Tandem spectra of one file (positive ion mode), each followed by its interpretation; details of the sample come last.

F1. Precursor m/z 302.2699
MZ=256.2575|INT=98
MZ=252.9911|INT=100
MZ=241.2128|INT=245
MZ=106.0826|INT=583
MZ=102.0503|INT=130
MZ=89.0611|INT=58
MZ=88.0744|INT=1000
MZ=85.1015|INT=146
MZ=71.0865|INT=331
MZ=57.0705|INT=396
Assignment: C17H36NO3+; most likely C17H35NO3 as [M+H]+. No structure assigned. Retention time: 1545 s.
Chance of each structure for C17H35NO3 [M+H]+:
16% N,N-bis(2-hydroxyethyl)tridecanamide, CCCCCCCCCCCCC(=O)N(CCO)CCO
84% something else
Peaks:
241.2128 C15H29O2+ (loss of C2H7NO)
88.0744 C4H10NO+
85.1015 C6H13+
71.0865 C5H11+
57.0705 C4H9+

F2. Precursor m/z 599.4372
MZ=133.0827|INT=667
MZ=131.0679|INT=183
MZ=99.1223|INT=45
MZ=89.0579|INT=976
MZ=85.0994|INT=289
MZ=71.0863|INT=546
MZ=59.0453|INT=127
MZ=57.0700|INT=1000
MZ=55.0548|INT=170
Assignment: The ion is C30H63O11+. Another ion of the same compound would help confirm this. Retention time: 1593 s.
Peaks:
89.0579 C4H9O2+
85.0994 C6H13+
71.0863 C5H11+
57.0700 C4H9+
55.0548 C4H7+

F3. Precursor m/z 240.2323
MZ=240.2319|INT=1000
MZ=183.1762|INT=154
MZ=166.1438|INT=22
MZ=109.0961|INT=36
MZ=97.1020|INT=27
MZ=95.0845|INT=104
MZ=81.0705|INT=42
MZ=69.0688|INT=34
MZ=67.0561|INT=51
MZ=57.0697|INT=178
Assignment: The ion is C15H30NO+. Retention time: 1504 s.
Peaks:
240.2319 C15H30NO+ (precursor)
97.1020 C7H13+ (loss of C8H17NO)
95.0845 C7H11+ (loss of C8H19NO)
81.0705 C6H9+ (loss of C9H21NO)
69.0688 C5H9+ (loss of C10H21NO)
57.0697 C4H9+ (loss of C11H21NO)

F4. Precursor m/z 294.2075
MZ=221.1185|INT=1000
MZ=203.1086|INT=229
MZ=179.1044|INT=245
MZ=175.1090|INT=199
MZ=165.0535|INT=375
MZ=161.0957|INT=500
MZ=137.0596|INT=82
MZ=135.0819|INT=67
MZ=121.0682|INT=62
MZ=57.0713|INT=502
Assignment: The ion is C17H28NO3+. Retention time: 1607 s.
Peaks:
221.1185 C13H17O3+ (loss of C4H11N)
179.1044 C11H15O2+ (loss of C6H13NO)
165.0535 C9H9O3+ (loss of C8H19N)
161.0957 C11H13O+ (loss of C6H15NO2)
137.0596 C8H9O2+ (loss of C9H19NO)

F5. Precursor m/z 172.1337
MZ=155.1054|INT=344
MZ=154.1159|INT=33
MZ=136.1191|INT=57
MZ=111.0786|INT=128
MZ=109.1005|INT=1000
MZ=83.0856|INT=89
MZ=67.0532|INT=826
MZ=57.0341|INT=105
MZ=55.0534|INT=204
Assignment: The ion is C9H18NO2+. Retention time: 1651 s.
Peaks:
155.1054 C9H15O2+ (loss of NH3)
111.0786 C7H11O+ (loss of C2H7NO)
109.1005 C8H13+ (loss of CH5NO2)
83.0856 C6H11+ (loss of C3H7NO2)
67.0532 C5H7+ (loss of C4H11NO2)
57.0341 C3H5O+ (loss of C6H13NO)
55.0534 C4H7+ (loss of C5H11NO2)

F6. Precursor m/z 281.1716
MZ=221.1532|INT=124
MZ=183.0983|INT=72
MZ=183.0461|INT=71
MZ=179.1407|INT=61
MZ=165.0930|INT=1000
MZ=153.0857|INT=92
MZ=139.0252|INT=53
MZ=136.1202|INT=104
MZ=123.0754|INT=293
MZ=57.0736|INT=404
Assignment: No annotation. Retention time: 1509 s.

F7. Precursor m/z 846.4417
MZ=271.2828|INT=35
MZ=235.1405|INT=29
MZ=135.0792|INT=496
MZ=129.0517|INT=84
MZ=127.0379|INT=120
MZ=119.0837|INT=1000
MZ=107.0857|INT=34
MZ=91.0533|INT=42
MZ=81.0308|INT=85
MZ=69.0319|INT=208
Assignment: No annotation. Retention time: 1507 s.

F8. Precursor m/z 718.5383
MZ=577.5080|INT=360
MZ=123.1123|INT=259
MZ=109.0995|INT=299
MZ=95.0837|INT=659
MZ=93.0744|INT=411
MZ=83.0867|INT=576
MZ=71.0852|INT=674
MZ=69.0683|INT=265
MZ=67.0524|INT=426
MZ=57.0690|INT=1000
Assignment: [M+H]+ of PE 34:1, C39H76NO8P. Retention time: 1636 s.
Peaks:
109.0995 C8H13+
95.0837 C7H11+
83.0867 C6H11+
71.0852 C5H11+
69.0683 C5H9+
67.0524 C5H7+
57.0690 C4H9+

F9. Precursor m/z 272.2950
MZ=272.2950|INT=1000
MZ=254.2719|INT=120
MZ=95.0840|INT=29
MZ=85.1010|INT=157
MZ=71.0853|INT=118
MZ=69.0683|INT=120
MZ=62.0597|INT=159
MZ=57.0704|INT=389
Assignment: C17H38NO+; most likely C17H37NO as [M+H]+. No structure assigned. Retention time: 1616 s.
Chance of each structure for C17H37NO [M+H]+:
12% CCCCCCCCCCCCCC(C)NCCO (in silico)
10% 2-pentadecoxyethanamine, CCCCCCCCCCCCCCCOCCN
78% something else
Peaks:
272.2950 C17H38NO+ (precursor)
95.0840 C7H11+ (loss of C10H27NO)
85.1010 C6H13+ (loss of C11H25NO)
71.0853 C5H11+
69.0683 C5H9+
62.0597 C2H8NO+
57.0704 C4H9+

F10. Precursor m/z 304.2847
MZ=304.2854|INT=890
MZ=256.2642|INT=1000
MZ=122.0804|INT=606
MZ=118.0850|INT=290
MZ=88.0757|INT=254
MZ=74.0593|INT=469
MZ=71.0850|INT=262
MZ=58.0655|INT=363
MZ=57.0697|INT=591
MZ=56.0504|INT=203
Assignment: The ion is C17H38NO3+. Retention time: 1543 s.
Chance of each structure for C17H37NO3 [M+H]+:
52% N,N-bis(2-hydroxyethyl)tridecan-1-amine oxide, CCCCCCCCCCCCC[N+]([O-])(CCO)CCO
48% something else
Peaks:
304.2854 C17H38NO3+ (precursor)
256.2642 C16H34NO+ (loss of CH4O2)
122.0804 C4H12NO3+ (loss of C13H26)
118.0850 C5H12NO2+ (loss of C12H26O)
88.0757 C4H10NO+
74.0593 C3H8NO+
71.0850 C5H11+
58.0655 C3H8N+
57.0697 C4H9+
56.0504 C3H6N+

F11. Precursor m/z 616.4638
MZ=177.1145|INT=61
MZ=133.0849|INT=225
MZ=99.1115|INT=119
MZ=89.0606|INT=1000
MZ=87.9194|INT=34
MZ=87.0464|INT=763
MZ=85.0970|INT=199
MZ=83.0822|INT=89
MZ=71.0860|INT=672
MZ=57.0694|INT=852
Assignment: C30H66NO11+; most likely C30H62O11 as [M+NH4]+. No structure assigned. Class: Organooxygen compounds. Retention time: 1591 s.
Chance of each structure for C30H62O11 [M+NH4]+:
46% CCCCCCCCCCOCCOCCOCCOCCOCCOCCOCCOCCOCCOCCO
54% something else
Peaks:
133.0849 C6H13O3+
89.0606 C4H9O2+
71.0860 C5H11+
57.0694 C4H9+

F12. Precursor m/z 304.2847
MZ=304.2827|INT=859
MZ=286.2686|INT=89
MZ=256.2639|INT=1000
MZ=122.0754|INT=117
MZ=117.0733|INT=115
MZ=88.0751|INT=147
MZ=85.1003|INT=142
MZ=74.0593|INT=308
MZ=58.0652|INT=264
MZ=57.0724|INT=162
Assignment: The ion is C17H38NO3+. Retention time: 1567 s.
Chance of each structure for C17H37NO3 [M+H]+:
51% N,N-bis(2-hydroxyethyl)tridecan-1-amine oxide, CCCCCCCCCCCCC[N+]([O-])(CCO)CCO
49% something else
Peaks:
304.2827 C17H38NO3+ (precursor)
256.2639 C16H34NO+ (loss of CH4O2)
88.0751 C4H10NO+
85.1003 C6H13+
74.0593 C3H8NO+
58.0652 C3H8N+

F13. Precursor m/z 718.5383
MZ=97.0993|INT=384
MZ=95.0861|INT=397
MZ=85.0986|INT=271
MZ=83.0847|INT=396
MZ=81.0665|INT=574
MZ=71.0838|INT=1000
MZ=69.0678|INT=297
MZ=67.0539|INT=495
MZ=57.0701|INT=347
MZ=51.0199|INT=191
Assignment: The ion is C39H77NO8P+. Retention time: 1649 s.
Peaks:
97.0993 C7H13+
95.0861 C7H11+
83.0847 C6H11+
71.0838 C5H11+
67.0539 C5H7+
57.0701 C4H9+

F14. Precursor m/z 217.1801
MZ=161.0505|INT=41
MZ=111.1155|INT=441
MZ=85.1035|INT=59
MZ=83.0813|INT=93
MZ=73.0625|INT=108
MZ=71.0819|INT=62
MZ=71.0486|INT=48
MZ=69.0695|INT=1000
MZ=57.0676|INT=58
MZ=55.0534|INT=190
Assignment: C12H25O3+; most likely C12H24O3 as [M+H]+. No structure assigned. Retention time: 1511 s.
Chance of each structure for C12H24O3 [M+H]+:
28% CC(C)C(=O)OCC(C)(C)C(O)C(C)C
7% (1-hydroxy-2,2,4-trimethylpentan-3-yl) 2-methylpropanoate, CC(C)C(=O)OC(C(C)C)C(C)(C)CO
3% 3-hydroxy-2,4,4-trimethylpentyl 2-methylpropanoate, CC(C)C(=O)OCC(C)C(O)C(C)(C)C
3% CC(C)C(=O)OC(C(C)CO)C(C)(C)C
59% something else
Peaks:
111.1155 C8H15+ (loss of C4H10O3)
71.0486 C4H7O+ (loss of C8H18O2)
69.0695 C5H9+ (loss of C7H16O3)
55.0534 C4H7+ (loss of C8H18O3)

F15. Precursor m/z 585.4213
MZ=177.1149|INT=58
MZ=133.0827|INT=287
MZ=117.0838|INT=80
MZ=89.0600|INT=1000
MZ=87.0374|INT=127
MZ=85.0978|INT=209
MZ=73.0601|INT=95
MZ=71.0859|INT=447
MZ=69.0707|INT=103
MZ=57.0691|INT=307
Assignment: The ion is C29H61O11+. Class: Organooxygen compounds. Retention time: 1561 s.
Peaks:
89.0600 C4H9O2+
71.0859 C5H11+
69.0707 C5H9+
57.0691 C4H9+

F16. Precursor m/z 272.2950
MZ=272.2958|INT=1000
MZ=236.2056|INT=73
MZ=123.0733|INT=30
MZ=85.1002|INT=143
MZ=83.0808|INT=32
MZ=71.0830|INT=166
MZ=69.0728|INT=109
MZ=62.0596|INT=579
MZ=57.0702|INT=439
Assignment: C17H38NO+; most likely C17H37NO as [M+H]+. No structure assigned. Retention time: 1605 s.
Chance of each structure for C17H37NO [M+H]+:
12% CCCCCCCCCCCCCC(C)NCCO (in silico)
10% 2-pentadecoxyethanamine, CCCCCCCCCCCCCCCOCCN
78% something else
Peaks:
272.2958 C17H38NO+ (precursor)
85.1002 C6H13+ (loss of C11H25NO)
62.0596 C2H8NO+
57.0702 C4H9+

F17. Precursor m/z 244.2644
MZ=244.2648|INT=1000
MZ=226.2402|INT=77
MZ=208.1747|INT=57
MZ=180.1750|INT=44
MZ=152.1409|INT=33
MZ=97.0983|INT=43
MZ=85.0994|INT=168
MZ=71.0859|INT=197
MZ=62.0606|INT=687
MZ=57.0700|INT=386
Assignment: C15H34NO+; most likely C15H33NO as [M+H]+. No structure assigned. Retention time: 1533 s.
Chance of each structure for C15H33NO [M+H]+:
15% 2-(tridecan-2-ylamino)ethanol, CCCCCCCCCCCC(C)NCCO
85% something else
Peaks:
244.2648 C15H34NO+ (precursor)
85.0994 C6H13+ (loss of C9H21NO)
71.0859 C5H11+ (loss of C10H23NO)
62.0606 C2H8NO+ (loss of C13H26)
57.0700 C4H9+ (loss of C11H25NO)

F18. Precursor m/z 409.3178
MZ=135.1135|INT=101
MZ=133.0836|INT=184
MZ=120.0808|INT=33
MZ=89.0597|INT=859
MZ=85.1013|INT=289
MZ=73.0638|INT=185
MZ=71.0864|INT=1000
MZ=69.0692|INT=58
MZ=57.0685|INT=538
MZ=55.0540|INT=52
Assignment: C21H45O7+; most likely C21H44O7 as [M+H]+. No structure assigned. Retention time: 1563 s.
Chance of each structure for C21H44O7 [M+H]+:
30% CCCCCCCCCOCCOCCOCCOCCOCCOCCO
4% CC(C)CCCCCCOCCOCCOCCOCCOCCOCCO (in silico)
66% something else
Peaks:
133.0836 C6H13O3+
89.0597 C4H9O2+
85.1013 C6H13+
73.0638 C4H9O+
71.0864 C5H11+
69.0692 C5H9+
57.0685 C4H9+
55.0540 C4H7+

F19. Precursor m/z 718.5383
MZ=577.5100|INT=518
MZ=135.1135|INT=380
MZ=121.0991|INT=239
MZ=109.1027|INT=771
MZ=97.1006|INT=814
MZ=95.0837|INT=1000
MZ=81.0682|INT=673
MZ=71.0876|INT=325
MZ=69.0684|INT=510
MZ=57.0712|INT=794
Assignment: PE 34:1, C39H76NO8P, [M+H]+; phosphatidylethanolamine by its class-specific fragments. Retention time: 1622 s.
Peaks:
121.0991 C9H13+
97.1006 C7H13+
95.0837 C7H11+
81.0682 C6H9+
69.0684 C5H9+
57.0712 C4H9+

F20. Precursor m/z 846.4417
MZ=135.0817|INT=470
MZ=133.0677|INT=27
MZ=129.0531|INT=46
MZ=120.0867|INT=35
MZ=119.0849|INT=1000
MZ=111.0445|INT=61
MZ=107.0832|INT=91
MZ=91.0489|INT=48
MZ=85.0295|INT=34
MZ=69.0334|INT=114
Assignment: Unassigned. Retention time: 1531 s.

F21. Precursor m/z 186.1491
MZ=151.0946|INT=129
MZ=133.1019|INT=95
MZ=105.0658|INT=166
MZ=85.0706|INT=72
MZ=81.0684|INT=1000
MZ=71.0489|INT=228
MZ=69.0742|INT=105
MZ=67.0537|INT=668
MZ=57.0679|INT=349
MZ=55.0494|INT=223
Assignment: The ion is C10H20NO2+. Retention time: 1660 s.
Peaks:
133.1019 C10H13+ (loss of 2 H2O + NH3)
81.0684 C6H9+ (loss of C4H11NO2)
71.0489 C4H7O+ (loss of C6H13NO)
67.0537 C5H7+ (loss of C5H13NO2)

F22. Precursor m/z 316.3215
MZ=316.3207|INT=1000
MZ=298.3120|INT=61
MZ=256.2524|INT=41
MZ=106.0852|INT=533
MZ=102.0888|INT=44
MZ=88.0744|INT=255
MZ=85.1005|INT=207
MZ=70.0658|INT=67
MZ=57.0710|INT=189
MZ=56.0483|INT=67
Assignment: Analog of 2,2'-(Tetradecylimino)diethanol (CCCCCCCCCCCCCCN(CCO)CCO); mass difference +14.0157, +CH2. Formula C19H41NO2, [M+H]+. The scaffold is a hypothesis. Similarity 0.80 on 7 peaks. Retention time: 1603 s.
Peaks:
316.3207 C19H42NO2+ (precursor)
298.3120 C19H40NO+ (loss of H2O)
106.0852 C4H12NO2+
88.0744 C4H10NO+
85.1005 C6H13+
70.0658 C4H8N+
57.0710 C4H9+
56.0483 C3H6N+

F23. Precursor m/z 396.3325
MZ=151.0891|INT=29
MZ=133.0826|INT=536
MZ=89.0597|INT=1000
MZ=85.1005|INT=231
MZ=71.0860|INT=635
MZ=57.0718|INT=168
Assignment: C20H46NO6+; most likely C20H42O6 as [M+NH4]+. No structure assigned. Retention time: 1601 s.
Chance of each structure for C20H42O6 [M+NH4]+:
14% 2-[2-[2-[2-(2-decoxyethoxy)ethoxy]ethoxy]ethoxy]ethanol, CCCCCCCCCCOCCOCCOCCOCCOCCO
13% CCCCCCCCC(C)OCCOCCOCCOCCOCCO
4% CCCCCCC(C)CCOCCOCCOCCOCCOCCO
3% CCCCCCCC(CC)OCCOCCOCCOCCOCCO
66% something else
Peaks:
89.0597 C4H9O2+
85.1005 C6H13+
71.0860 C5H11+

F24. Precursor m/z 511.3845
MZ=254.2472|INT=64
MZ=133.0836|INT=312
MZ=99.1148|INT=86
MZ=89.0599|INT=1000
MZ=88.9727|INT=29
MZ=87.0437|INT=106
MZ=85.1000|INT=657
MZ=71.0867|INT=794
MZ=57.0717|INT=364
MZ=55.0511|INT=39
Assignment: The ion is C26H55O9+. Another ion of the same compound would help confirm this. Retention time: 1595 s.
Peaks:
99.1148 C7H15+
89.0599 C4H9O2+
87.0437 C4H7O2+
85.1000 C6H13+
71.0867 C5H11+

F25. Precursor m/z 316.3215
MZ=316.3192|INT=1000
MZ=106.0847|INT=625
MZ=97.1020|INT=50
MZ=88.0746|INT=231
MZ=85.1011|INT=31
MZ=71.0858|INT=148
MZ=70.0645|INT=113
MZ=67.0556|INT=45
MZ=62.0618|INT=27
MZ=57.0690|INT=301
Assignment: The ion is C19H42NO2+. Retention time: 1605 s.
Peaks:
316.3192 C19H42NO2+ (precursor)
97.1020 C7H13+
85.1011 C6H13+
71.0858 C5H11+
67.0556 C5H7+
57.0690 C4H9+

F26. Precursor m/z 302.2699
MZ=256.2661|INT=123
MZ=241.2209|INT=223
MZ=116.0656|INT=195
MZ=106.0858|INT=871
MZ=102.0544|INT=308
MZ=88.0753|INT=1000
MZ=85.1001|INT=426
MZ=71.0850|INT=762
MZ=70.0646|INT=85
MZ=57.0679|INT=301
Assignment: C17H36NO3+; most likely C17H35NO3 as [M+H]+. No structure assigned. Retention time: 1547 s.
Chance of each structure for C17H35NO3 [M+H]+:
16% N,N-bis(2-hydroxyethyl)tridecanamide, CCCCCCCCCCCCC(=O)N(CCO)CCO
84% something else
Peaks:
106.0858 C4H12NO2+ (loss of C13H24O)
102.0544 C4H8NO2+
88.0753 C4H10NO+
85.1001 C6H13+
71.0850 C5H11+
70.0646 C4H8N+

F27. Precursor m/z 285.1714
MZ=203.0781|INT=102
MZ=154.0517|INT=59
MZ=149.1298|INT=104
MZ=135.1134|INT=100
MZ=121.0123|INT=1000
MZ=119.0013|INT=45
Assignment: Not annotated. Retention time: 1630 s.

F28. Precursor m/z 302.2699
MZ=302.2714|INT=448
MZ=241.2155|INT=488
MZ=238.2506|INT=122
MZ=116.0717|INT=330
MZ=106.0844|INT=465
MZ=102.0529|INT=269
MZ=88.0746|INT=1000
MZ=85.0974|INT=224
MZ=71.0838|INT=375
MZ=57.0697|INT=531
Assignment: C17H36NO3+; most likely C17H35NO3 as [M+H]+. No structure assigned. Class: Fatty Acyls. Retention time: 1558 s.
Chance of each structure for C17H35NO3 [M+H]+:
16% N,N-bis(2-hydroxyethyl)tridecanamide, CCCCCCCCCCCCC(=O)N(CCO)CCO
84% something else
Peaks:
241.2155 C15H29O2+ (loss of C2H7NO)
238.2506 C16H32N+ (loss of CH2O2 + H2O)
116.0717 C5H10NO2+ (loss of C12H26O)
106.0844 C4H12NO2+ (loss of C13H24O)
102.0529 C4H8NO2+
88.0746 C4H10NO+
71.0838 C5H11+
57.0697 C4H9+

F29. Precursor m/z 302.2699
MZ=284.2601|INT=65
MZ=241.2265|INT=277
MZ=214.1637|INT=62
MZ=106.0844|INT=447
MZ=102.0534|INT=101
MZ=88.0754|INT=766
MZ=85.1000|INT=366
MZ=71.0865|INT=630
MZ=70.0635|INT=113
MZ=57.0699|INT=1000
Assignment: C17H36NO3+; most likely C17H35NO3 as [M+H]+. No structure assigned. Retention time: 1533 s.
Peaks:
106.0844 C4H12NO2+ (loss of C13H24O)
102.0534 C4H8NO2+
88.0754 C4H10NO+
85.1000 C6H13+
71.0865 C5H11+
70.0635 C4H8N+
57.0699 C4H9+

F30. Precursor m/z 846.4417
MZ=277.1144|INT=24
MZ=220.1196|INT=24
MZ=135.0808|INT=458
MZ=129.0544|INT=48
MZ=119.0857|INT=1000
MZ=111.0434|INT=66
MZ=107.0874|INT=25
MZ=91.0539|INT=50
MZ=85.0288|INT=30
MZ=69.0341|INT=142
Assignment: No confident match or formula. Retention time: 1532 s.

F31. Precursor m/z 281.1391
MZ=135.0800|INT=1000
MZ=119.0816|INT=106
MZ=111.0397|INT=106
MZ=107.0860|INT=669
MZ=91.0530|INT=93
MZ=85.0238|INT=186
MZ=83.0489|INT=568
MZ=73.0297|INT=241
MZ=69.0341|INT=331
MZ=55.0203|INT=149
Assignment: The ion is C15H21O5+. Retention time: 1532 s.
Chance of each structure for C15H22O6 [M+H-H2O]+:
27% Cc1ccc(C2OC(CO)C(O)C(C(O)CO)O2)cc1C
9% Cc1ccc(C2OCC(O)C(C(O)C(O)CO)O2)cc1C
7% Cc1ccc(C2OCC(O)C(C(O)C(O)CO)O2)c(C)c1
57% something else
Peaks:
135.0800 C9H11O+ (loss of C6H10O4)
107.0860 C8H11+ (loss of C7H10O5)
91.0530 C7H7+ (loss of C8H14O5)
83.0489 C5H7O+ (loss of C10H14O4)
73.0297 C3H5O2+
69.0341 C4H5O+

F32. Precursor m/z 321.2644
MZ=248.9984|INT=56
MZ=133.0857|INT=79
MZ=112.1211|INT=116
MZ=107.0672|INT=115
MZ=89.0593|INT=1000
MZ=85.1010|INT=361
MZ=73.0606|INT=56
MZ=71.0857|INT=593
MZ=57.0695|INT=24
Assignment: C17H37O5+; most likely C17H36O5 as [M+H]+. No structure assigned. Retention time: 1567 s.
Chance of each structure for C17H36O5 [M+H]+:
30% 2-[2-[2-(2-nonoxyethoxy)ethoxy]ethoxy]ethanol, CCCCCCCCCOCCOCCOCCOCCO
4% 2-[2-[2-[2-(7-methyloctoxy)ethoxy]ethoxy]ethoxy]ethanol, CC(C)CCCCCCOCCOCCOCCOCCO
66% something else
Peaks:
85.1010 C6H13+
71.0857 C5H11+

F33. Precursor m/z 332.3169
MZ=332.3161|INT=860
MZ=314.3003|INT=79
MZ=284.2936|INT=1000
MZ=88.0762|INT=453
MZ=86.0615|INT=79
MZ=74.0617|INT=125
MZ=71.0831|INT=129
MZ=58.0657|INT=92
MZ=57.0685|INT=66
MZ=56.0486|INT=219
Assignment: The ion is C19H42NO3+. Retention time: 1626 s.
Chance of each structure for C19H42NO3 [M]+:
14% CCCCCCCCCCCCCCC[N+](O)(CCO)CCO (in silico)
86% something else
Peaks:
332.3161 C19H42NO3+ (precursor)
284.2936 C18H38NO+ (loss of CH4O2)
88.0762 C4H10NO+
58.0657 C3H8N+
57.0685 C4H9+
56.0486 C3H6N+

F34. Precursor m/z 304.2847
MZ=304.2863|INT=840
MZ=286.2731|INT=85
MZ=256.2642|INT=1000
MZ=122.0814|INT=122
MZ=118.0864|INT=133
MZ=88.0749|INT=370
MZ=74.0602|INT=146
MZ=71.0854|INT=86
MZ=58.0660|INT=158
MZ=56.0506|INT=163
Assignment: The ion is C17H38NO3+. Class: Organonitrogen compounds. Retention time: 1556 s.
Chance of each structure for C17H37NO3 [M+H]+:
52% N,N-bis(2-hydroxyethyl)tridecan-1-amine oxide, CCCCCCCCCCCCC[N+]([O-])(CCO)CCO
48% something else
Peaks:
304.2863 C17H38NO3+ (precursor)
286.2731 C17H36NO2+ (loss of H2O)
256.2642 C16H34NO+ (loss of CH4O2)
122.0814 C4H12NO3+ (loss of C13H26)
118.0864 C5H12NO2+ (loss of C12H26O)
88.0749 C4H10NO+
74.0602 C3H8NO+
71.0854 C5H11+
58.0660 C3H8N+
56.0506 C3H6N+

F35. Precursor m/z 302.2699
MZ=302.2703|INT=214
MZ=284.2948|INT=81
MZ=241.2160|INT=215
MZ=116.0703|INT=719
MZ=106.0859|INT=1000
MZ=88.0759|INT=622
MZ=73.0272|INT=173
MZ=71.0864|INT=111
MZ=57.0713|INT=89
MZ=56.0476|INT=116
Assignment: C17H36NO3+; most likely C17H35NO3 as [M+H]+. No structure assigned. Retention time: 1573 s.
Chance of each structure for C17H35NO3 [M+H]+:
48% N,N-bis(2-hydroxyethyl)tridecanamide, CCCCCCCCCCCCC(=O)N(CCO)CCO
6% 2-(2-hydroxyethylamino)ethyl tridecanoate, CCCCCCCCCCCCC(=O)OCCNCCO
46% something else
Peaks:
302.2703 C17H36NO3+ (precursor)
241.2160 C15H29O2+ (loss of C2H7NO)
116.0703 C5H10NO2+ (loss of C12H26O)
106.0859 C4H12NO2+ (loss of C13H24O)
88.0759 C4H10NO+
73.0272 C3H5O2+
71.0864 C5H11+
57.0713 C4H9+
56.0476 C3H6N+

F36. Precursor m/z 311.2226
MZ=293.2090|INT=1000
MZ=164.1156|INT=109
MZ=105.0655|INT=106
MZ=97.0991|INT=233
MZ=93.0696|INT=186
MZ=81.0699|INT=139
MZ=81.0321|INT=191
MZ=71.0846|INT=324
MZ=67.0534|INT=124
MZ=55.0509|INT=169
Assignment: The ion is C18H31O4+. Retention time: 1576 s.
Peaks:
293.2090 C18H29O3+ (loss of H2O)
97.0991 C7H13+
93.0696 C7H9+
81.0699 C6H9+
81.0321 C5H5O+
71.0846 C5H11+
67.0534 C5H7+

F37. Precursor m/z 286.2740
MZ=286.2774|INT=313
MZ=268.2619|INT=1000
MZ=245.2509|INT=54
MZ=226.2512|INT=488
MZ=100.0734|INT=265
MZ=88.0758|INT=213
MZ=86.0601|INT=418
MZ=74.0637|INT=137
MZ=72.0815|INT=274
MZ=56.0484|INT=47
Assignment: C17H36NO2+; most likely C17H35NO2 as [M+H]+. No structure assigned. Retention time: 1549 s.
Peaks:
268.2619 C17H34NO+ (loss of H2O)
226.2512 C15H32N+ (loss of C2H4O2)
88.0758 C4H10NO+ (loss of C13H26O)
86.0601 C4H8NO+
72.0815 C4H10N+
56.0484 C3H6N+

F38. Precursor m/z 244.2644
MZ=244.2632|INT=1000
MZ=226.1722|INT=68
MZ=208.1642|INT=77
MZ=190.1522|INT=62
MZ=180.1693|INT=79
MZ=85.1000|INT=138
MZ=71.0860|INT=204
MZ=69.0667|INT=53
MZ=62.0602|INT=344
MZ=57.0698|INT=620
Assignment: C15H34NO+; most likely C15H33NO as [M+H]+. No structure assigned. Retention time: 1523 s.
Chance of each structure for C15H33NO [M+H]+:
15% 2-(tridecan-2-ylamino)ethanol, CCCCCCCCCCCC(C)NCCO
85% something else
Peaks:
244.2632 C15H34NO+ (precursor)
85.1000 C6H13+ (loss of C9H21NO)
71.0860 C5H11+ (loss of C10H23NO)
62.0602 C2H8NO+ (loss of C13H26)
57.0698 C4H9+ (loss of C11H25NO)

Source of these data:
Source: Vibrio cholerae
Mass spectrometer: 6530A Q-TOF LC/MS
Preparation in this study: Cells washed with PBS, extracted with methanol:acetonitrile:ethyl acetate (1:1:1) by sonication, resuspended in water:acetonitrile 80:20. Nano-LC C18 with Q-TOF 6530 in positive mode, data-dependent MS2.
Medium: Lysogeny Broth
Strain: O1 El Tor A1552 smooth variant
Title: Vibrio cholerae in planktonic and biofilm growth modes exposed to Ag nanoparticles
